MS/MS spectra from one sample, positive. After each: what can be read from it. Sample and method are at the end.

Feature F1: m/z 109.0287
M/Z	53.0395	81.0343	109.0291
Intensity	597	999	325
label	C4H5+ loss of C2O2	C5H5O+ loss of CO	C6H5O2+ precursor
ID: Ion formula C6H5O2+; adduct and structure open. Possibly formed in the source. Estimated probability 1.00. Retention 349 s.

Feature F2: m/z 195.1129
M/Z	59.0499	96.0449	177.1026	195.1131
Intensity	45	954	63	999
label	C3H7O+	C5H6NO+ loss of C5H9NO	C10H13N2O+ loss of H2O	C10H15N2O2+ precursor
ID: Ion formula C10H15N2O2+; adduct and structure open. Estimated probability 0.99. Retention 351 s.

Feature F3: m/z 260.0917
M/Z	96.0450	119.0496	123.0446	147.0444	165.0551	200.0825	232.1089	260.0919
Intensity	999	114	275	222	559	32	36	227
label	C5H6NO+	C8H7O+	C7H7O2+	C9H7O2+	C9H9O3+ loss of C5H5NO	-	-	C14H14NO4+ precursor
ID: Ion C14H14NO4+, likely [M]+ of C14H14NO4; structure open. Estimated probability 0.90. Retention 347 s.
Candidates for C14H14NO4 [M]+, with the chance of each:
- 0.22 O=C(O)C(Cc1ccc(O)cc1)[n+]1cccc(O)c1 (in silico)
- 0.78 none of these

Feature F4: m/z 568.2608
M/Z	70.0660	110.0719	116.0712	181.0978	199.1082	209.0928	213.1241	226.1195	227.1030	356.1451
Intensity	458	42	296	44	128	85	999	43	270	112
label	C4H8N+	C5H8N3+	C5H10NO2+	C9H13N2O2+	C9H15N2O3+	C10H13N2O3+	C10H17N2O3+	C10H16N3O3+	C10H15N2O4+	-
ID: Ion C25H38N5O10+, likely [M+H]+ of C25H37N5O10; structure open. Likely class: Polypeptides. Estimated probability 0.99. Retention 352 s.

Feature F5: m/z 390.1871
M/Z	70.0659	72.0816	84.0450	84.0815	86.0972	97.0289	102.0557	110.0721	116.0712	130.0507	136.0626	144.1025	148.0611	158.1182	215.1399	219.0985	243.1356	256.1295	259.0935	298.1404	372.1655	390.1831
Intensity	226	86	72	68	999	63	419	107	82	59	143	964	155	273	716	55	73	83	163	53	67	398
label	C4H8N+	C4H10N+	C4H6NO+	C5H10N+	C5H12N+	C5H5O2+	C4H8NO2+	C5H8N3+	C5H10NO2+	C5H8NO3+	-	C7H14NO2+	C5H10NO4+	C8H16NO2+	C10H19N2O3+	C8H15N2O5+	C11H19N2O4+	C11H18N3O4+	C10H15N2O6+	C13H20N3O5+ loss of C3H8O3	-	-
ID: Ion C16H28N3O8+, likely [M+H]+ of C16H27N3O8; structure open. Estimated probability 0.98. Retention 348 s.

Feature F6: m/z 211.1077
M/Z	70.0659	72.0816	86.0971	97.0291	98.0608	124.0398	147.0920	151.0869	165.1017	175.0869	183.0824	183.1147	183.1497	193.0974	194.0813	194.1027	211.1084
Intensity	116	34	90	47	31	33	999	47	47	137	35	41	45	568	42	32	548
label	C4H8N+	-	C5H12N+	C5H5O2+	-	-	C9H11N2+ loss of CH2O2 + H2O	C8H11N2O+ loss of C2H4O2	-	C10H11N2O+ loss of 2 H2O	-	-	-	C10H13N2O2+ loss of H2O	C10H12NO3+ loss of NH3	-	C10H15N2O3+ precursor
ID: Ion formula C10H15N2O3+; adduct and structure open. Estimated probability 1.00. Retention 346 s.

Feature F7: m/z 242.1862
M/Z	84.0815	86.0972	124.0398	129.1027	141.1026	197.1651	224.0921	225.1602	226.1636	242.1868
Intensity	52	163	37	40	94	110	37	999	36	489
label	C5H10N+	C5H12N+	-	C6H13N2O+	C7H13N2O+	C11H21N2O+ loss of CH3NO	-	C12H21N2O2+ loss of NH3	-	C12H24N3O2+ precursor
ID: Tentative composition C12H24N3O2+. Estimated probability 0.55. Retention 347 s.

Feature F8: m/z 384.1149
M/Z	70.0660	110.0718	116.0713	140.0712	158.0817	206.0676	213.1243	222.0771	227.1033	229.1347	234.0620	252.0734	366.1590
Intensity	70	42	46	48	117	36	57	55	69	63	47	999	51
label	C4H8N+	C5H8N3+	C5H10NO2+	C7H10NO2+	C7H12NO3+	-	-	C11H12NO4+	C10H15N2O4+	-	C8H12NO7+	C9H10N5O4+ (*n1cnc2c(NC(CC(=O)O)C(=O)O)ncnc21)	-
ID: Best structure, with high confidence: S-N6-succinyladenosine, O=C(O)CC(Nc1ncnc2c1ncn2C1OC(CO)C(O)C1O)C(=O)O (C14H17N5O8, [M+H]+). Estimated probability 0.93. Retention 350 s.
Candidates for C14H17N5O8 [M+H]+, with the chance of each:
- 0.93 S-N6-succinyladenosine, O=C(O)CC(Nc1ncnc2c1ncn2C1OC(CO)C(O)C1O)C(=O)O
- 0.07 none of these

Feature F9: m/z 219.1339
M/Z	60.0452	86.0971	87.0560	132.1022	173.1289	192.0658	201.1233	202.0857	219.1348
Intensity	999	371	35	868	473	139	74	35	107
label	C2H6NO+	C5H12N+	C3H7N2O+	C6H14NO2+ loss of C3H5NO2	C8H17N2O2+ loss of CH2O2	-	-	-	C9H19N2O4+ precursor
ID: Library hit: Serylleucine; C9H18N2O4; [M+H]+; CC(C)CC(NC(=O)C(N)CO)C(=O)O. No standard was run, so an isomer is possible. Retention 347 s.

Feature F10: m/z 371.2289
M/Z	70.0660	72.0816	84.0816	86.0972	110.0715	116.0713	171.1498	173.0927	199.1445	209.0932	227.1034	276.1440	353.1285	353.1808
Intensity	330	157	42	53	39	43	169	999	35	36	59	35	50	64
label	C4H8N+	C4H10N+	C5H10N+	C5H12N+	-	C5H10NO2+	C9H19N2O+	C7H13N2O3+	-	-	C10H15N2O4+	-	-	-
ID: Ion C17H31N4O5+, likely [M+H]+ of C17H30N4O5; structure open. Estimated probability 0.99. Retention 345 s.

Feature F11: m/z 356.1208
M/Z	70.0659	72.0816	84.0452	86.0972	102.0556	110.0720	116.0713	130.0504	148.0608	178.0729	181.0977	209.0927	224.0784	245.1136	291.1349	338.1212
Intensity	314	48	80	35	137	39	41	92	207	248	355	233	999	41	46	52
label	C4H8N+	C4H10N+	C4H6NO+	-	C4H8NO2+	-	C5H10NO2+	C5H8NO3+	C5H10NO4+	C7H8N5O+	C9H13N2O2+	C10H13N2O3+	C8H10N5O3+	C10H17N2O5+	-	-
ID: Ion C13H18N5O7+, likely [M+H]+ of C13H17N5O7; structure open. Estimated probability 0.99. Retention 351 s.
Candidates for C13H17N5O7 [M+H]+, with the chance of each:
- 0.10 CC(Nc1nc(O)c2ncn(C3OC(CO)C(O)C3O)c2n1)C(=O)O
- 0.90 none of these

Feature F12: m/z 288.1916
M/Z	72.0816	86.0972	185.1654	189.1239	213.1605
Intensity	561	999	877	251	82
label	C4H10N+	C5H12N+	C10H21N2O+	C8H17N2O3+ loss of C5H9NO	C11H21N2O2+ loss of C2H5NO2
ID: Ion C13H26N3O4+, likely [M+H]+ of C13H25N3O4; structure open. Estimated probability 0.99. Retention 352 s.
Candidates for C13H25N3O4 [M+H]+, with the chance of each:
- 0.43 Ile-Val-Gly, CCC(C)C(N)C(=O)NC(C(=O)NCC(=O)O)C(C)C
- 0.04 Val-Ile-Gly, CCC(C)C(NC(=O)C(N)C(C)C)C(=O)NCC(=O)O
- 0.53 none of these

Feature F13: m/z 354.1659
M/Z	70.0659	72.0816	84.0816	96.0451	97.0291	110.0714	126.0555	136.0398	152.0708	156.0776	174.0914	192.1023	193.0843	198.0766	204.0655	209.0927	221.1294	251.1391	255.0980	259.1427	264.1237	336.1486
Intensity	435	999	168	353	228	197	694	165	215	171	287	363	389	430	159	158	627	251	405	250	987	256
label	C4H8N+	C4H10N+	C5H10N+	C5H6NO+	C5H5O2+	C5H8N3+	C6H8NO2+	C7H6NO2+	C8H10NO2+	C6H10N3O2+	C11H12NO+	C11H14NO2+	-	C9H12NO4+	C11H10NO3+	C10H13N2O3+	C12H17N2O2+	-	C11H15N2O5+ loss of C5H9NO	-	C14H18NO4+ loss of C2H6N2O2	-
ID: Ion C16H24N3O6+, likely [M+H]+ of C16H23N3O6; structure open. Estimated probability 0.93. Retention 352 s.

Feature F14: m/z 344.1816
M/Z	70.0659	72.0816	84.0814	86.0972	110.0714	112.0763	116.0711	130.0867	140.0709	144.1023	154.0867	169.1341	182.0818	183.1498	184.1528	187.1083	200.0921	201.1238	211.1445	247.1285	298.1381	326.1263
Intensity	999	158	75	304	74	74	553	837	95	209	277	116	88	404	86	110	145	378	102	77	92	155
label	C4H8N+	C4H10N+	C5H10N+	C5H12N+	C5H8N3+	C6H10NO+	C5H10NO2+	C6H12NO2+	C7H10NO2+	C7H14NO2+	C8H12NO2+	C9H17N2O+	C9H12NO3+	C10H19N2O+	-	C8H15N2O3+	C9H14NO4+	C9H17N2O3+	C11H19N2O2+	-	-	-
ID: Ion C15H26N3O6+, likely [M+H]+ of C15H25N3O6; structure open. Estimated probability 0.99. Retention 347 s.

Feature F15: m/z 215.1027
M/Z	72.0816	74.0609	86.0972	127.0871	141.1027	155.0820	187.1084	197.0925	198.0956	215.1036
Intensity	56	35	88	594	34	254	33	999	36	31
label	C4H10N+	-	C5H12N+	C6H11N2O+ loss of C3H4O3	-	C7H11N2O2+ loss of C2H4O2	-	C9H13N2O3+ loss of H2O	-	C9H15N2O4+ precursor
ID: Ion C9H15N2O4+, likely [M+H]+ of C9H14N2O4; structure open. Likely class: Carboxylic acids and derivatives. Estimated probability 0.99. Retention 351 s.
Candidates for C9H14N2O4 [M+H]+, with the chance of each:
- 0.10 Cairomycin A, CC(C)C1NC(=O)C(CC(=O)O)NC1=O
- 0.90 none of these

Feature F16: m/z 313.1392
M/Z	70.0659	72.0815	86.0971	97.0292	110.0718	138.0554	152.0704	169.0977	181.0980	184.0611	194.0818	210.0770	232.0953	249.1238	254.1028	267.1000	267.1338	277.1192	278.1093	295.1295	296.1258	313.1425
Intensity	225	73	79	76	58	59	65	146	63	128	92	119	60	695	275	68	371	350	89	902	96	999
label	C4H8N+	C4H10N+	C5H12N+	C5H5O2+	-	C7H8NO2+	C8H10NO2+	C8H13N2O2+	C9H13N2O2+	C8H10NO4+	C10H12NO3+	C10H12NO4+	-	C13H17N2O3+ loss of CH2O2 + H2O	C12H16NO5+ loss of C2H5NO	-	-	C14H17N2O4+ loss of 2 H2O	-	C14H19N2O5+ loss of H2O	-	C14H21N2O6+ precursor
ID: Ion formula C14H21N2O6+; adduct and structure open. Estimated probability 1.00. Retention 345 s.

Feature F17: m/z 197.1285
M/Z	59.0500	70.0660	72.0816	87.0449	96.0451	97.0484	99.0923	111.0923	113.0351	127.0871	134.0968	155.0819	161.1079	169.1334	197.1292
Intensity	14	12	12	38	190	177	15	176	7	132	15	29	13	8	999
label	C3H7O+	C4H8N+	C4H10N+	C4H7O2+	C5H6NO+	-	C5H11N2+ loss of C5H6O2	C6H11N2+ loss of C4H6O2	-	C6H11N2O+ loss of C4H6O	C9H12N+ loss of CH5NO2	C7H11N2O2+ loss of C3H6	C10H13N2+ loss of 2 H2O	C9H17N2O+ loss of CO	C10H17N2O2+ precursor
ID: Ion formula C10H17N2O2+; adduct and structure open. Estimated probability 0.95. Retention 351 s.

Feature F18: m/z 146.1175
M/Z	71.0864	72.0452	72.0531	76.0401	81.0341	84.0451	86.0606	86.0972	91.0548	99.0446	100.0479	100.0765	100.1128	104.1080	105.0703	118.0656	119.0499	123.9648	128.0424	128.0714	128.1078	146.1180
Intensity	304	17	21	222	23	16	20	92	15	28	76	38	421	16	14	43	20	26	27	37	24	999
label	C5H11+ loss of C2H5NO2	C3H6NO+ loss of C4H10O	-	C2H6NO2+ loss of C5H10	-	-	C4H8NO+ loss of C3H8O	C5H12N+ loss of C2H4O2	-	-	-	C5H10NO+ loss of C2H6O	C6H14N+ loss of CH2O2	-	-	-	-	-	-	-	C7H14NO+ loss of H2O	C7H16NO2+ precursor
ID: Ion formula C7H16NO2+; adduct and structure open. Estimated probability 1.00. Retention 347 s.

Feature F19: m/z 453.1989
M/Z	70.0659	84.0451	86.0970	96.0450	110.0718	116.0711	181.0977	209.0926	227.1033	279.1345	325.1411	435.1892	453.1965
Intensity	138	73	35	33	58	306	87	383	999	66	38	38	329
label	C4H8N+	C4H6NO+	-	-	C5H8N3+	C5H10NO2+	C9H13N2O2+	C10H13N2O3+	C10H15N2O4+	C14H19N2O4+	-	-	C20H29N4O8+ precursor
ID: Ion formula C20H29N4O8+; adduct and structure open. Estimated probability 0.93. Retention 347 s.

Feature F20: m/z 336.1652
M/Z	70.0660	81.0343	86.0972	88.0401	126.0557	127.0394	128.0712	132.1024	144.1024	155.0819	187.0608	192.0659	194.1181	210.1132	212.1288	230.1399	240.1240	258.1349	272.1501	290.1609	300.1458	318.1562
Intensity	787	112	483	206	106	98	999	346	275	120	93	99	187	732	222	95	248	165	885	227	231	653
label	C4H8N+	C5H5O+	C5H12N+	C3H6NO2+	C6H8NO2+	C6H7O3+	C6H10NO2+	C6H14NO2+	C7H14NO2+	-	C8H11O5+	-	C11H16NO2+	C11H16NO3+	C11H18NO3+	C11H20NO4+	C12H18NO4+ loss of C2H8O4	C12H20NO5+ loss of C2H6O3	C13H22NO5+ loss of CH2O2 + H2O	C13H24NO6+ loss of CH2O2	C14H22NO6+ loss of 2 H2O	C14H24NO7+ loss of H2O
ID: Ion C14H26NO8+, likely [M+H]+ of C14H25NO8; structure open. Likely class: Carboxylic acids and derivatives. Estimated probability 0.98. Retention 349 s.

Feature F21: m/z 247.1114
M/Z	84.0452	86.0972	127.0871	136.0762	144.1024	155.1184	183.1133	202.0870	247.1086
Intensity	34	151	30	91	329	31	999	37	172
label	-	C5H12N+	-	C8H10NO+	C7H14NO2+	-	C9H15N2O2+ loss of CH4OS	-	-
ID: Ion C10H19N2O3S+, likely [M+H]+ of C10H18N2O3S; structure open. Estimated probability 0.93. Retention 347 s.

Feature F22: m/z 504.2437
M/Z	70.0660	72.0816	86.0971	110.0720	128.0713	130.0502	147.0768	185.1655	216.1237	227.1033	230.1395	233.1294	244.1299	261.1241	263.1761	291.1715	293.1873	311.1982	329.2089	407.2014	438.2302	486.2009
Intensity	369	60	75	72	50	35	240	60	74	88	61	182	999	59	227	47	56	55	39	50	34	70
label	C4H8N+	C4H10N+	C5H12N+	C5H8N3+	C6H10NO2+	-	C5H11N2O3+	C10H21N2O+	C10H18NO4+	C10H15N2O4+	C11H20NO4+	C13H17N2O2+	C10H18N3O4+	C14H17N2O3+	C15H23N2O2+	C16H23N2O3+	C16H25N2O3+	C16H27N2O4+	-	-	-	-
ID: Ion C24H34N5O7+, likely [M+H]+ of C24H33N5O7; structure open. Likely class: Polypeptides. Estimated probability 1.00. Retention 352 s.
Candidates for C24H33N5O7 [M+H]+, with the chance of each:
- 0.10 NC(=O)CCC(NC(=O)C1CCCN1C(=O)C(Cc1ccc(O)cc1)NC(=O)C1CCCN1)C(=O)O (in silico)
- 0.90 none of these

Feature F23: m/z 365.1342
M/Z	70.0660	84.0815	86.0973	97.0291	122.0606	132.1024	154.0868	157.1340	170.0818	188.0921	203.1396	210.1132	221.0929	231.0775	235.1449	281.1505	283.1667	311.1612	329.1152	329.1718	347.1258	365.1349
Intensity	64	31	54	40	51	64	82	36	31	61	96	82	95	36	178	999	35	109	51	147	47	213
label	C4H8N+	-	C5H12N+	-	C7H8NO+	C6H14NO2+	C8H12NO2+	-	-	C8H14NO4+	-	C11H16NO3+	C11H13N2O3+	-	C13H19N2O2+	C14H21N2O4+ loss of C3O3	-	-	C17H17N2O5+ loss of 2 H2O	-	C17H19N2O6+ loss of H2O	C17H21N2O7+ precursor
ID: Formula only (level 4): C17H20N2O7, [M+H]+. Retention 348 s.

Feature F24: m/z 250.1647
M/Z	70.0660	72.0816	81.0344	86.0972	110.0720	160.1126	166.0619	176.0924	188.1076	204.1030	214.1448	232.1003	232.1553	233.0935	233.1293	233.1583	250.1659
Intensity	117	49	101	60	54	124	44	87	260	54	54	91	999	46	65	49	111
label	C4H8N+	C4H10N+	C5H5O+	C5H12N+	-	C11H14N+ loss of H10O5	-	C7H14NO4+ loss of C4H10O	-	-	C11H20NO3+ loss of 2 H2O	-	C11H22NO4+ loss of H2O	-	-	-	C11H24NO5+ precursor
ID: Ion C11H24NO5+, likely [M+H]+ of C11H23NO5; structure open. Estimated probability 0.98. Retention 351 s.

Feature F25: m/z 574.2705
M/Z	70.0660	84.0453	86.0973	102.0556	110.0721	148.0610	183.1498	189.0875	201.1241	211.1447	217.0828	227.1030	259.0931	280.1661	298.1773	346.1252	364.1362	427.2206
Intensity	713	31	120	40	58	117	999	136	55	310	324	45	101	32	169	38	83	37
label	C4H8N+	-	C5H12N+	C4H8NO2+	C5H8N3+	C5H10NO4+	C10H19N2O+	C7H13N2O4+	C9H17N2O3+	C11H19N2O2+	C8H13N2O5+	C10H15N2O4+	C10H15N2O6+	-	C14H24N3O4+	-	C13H22N3O9+	-
ID: Ion C24H40N5O11+, likely [M+H]+ of C24H39N5O11; structure open. Estimated probability 1.00. Retention 348 s.

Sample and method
Source given for the study: cereal vinegar sediment (food)
MS platform: Q Exactive HF-X
Study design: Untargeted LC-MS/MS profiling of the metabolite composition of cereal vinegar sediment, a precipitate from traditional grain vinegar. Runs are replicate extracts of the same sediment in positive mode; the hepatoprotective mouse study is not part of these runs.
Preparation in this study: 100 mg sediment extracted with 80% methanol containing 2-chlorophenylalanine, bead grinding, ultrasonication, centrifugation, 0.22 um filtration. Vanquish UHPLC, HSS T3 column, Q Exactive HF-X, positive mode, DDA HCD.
Sample metadata: material: cereal vinegar sediment; method: positive mode, HSS T3, Q Exactive HF-X; extract: 80% methanol
Dataset: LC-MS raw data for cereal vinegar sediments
